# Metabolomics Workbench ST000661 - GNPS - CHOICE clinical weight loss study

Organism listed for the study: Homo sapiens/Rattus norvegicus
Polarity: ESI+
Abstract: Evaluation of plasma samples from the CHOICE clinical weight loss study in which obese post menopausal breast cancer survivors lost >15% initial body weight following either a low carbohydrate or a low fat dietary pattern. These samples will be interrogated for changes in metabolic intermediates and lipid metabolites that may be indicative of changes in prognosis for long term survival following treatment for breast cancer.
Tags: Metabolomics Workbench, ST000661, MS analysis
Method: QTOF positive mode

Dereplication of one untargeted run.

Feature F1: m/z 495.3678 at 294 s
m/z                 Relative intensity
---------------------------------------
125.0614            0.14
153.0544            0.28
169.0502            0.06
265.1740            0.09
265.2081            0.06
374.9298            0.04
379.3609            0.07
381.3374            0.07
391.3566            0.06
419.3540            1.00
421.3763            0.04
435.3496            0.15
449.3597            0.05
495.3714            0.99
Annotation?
Composition C29H51O6+; not identified further. Another ion of the same compound would help confirm this.
Fragment ions: 495.3714 = C29H51O6+ (precursor); 435.3496 = C27H47O4+ (C2H4O2 lost); 419.3540 = C27H47O3+ (C2H4O3 lost); 391.3566 = C26H47O2+ (C3H4O4 lost); 381.3374 = C24H45O3+ (C5H6O3 lost); 169.0502 = C8H9O4+; 153.0544 = C8H9O3+

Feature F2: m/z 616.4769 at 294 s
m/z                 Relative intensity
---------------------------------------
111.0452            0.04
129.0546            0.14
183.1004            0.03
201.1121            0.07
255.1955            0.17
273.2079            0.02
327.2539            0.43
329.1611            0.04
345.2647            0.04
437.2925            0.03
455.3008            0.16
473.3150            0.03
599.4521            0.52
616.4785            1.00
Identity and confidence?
Likely formula C34H62O8 ([M+NH4]+, ion C34H66NO8+). Likely class: Fatty Acyls.
Fragment ions: 616.4785 = C34H66NO8+ (precursor); 599.4521 = C34H63O8+ (NH3 lost); 345.2647 = C19H37O5+; 329.1611 = C16H25O7+; 327.2539 = C19H35O4+; 255.1955 = C15H27O3+; 201.1121 = C10H17O4+; 129.0546 = C6H9O3+

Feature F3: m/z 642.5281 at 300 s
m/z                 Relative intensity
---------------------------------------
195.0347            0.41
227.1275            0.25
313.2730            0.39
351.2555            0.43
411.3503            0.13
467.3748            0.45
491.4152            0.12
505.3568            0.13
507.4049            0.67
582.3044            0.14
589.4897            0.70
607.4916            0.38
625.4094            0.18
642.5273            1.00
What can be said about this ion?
Composition C37H72NO7+; not identified further.
Fragment ions: 642.5273 = C37H72NO7+ (precursor); 607.4916 = C37H67O6+ (H2O + NH3 lost); 467.3748 = C28H51O5+ (C9H21NO2 lost); 351.2555 = C24H33NO+•; 313.2730 = C19H37O3+; 227.1275 = C12H19O4+

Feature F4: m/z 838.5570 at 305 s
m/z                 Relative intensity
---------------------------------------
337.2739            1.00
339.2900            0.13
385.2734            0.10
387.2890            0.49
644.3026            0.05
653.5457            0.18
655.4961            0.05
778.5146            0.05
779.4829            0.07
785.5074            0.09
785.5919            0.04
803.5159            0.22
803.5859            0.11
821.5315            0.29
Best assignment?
Composition C46H81NO10P+; not identified further. Likely class: Glycerophospholipids.
Fragment ions: 821.5315 = C46H78O10P+ (NH3 lost); 779.4829 = C43H72O10P+ (C3H9N lost); 655.4961 = C41H67O6+ (C5H14NO4P lost); 387.2890 = C25H39O3+; 339.2900 = C21H39O3+; 337.2739 = C21H37O3+

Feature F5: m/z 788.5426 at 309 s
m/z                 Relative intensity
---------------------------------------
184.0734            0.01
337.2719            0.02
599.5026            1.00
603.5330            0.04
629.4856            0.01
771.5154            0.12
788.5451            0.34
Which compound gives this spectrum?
PG 36:4, C42H75O10P, [M+NH4]+; phosphatidylglycerol (or its isomer BMP) by its class-specific fragments.
Fragment ions: 788.5451 = C42H79NO10P+ (precursor); 771.5154 = C42H76O10P+ (NH3 lost); 603.5330 = C39H71O4+ (C3H8NO6P lost); 599.5026 = C39H67O4+ (C3H12NO6P lost)
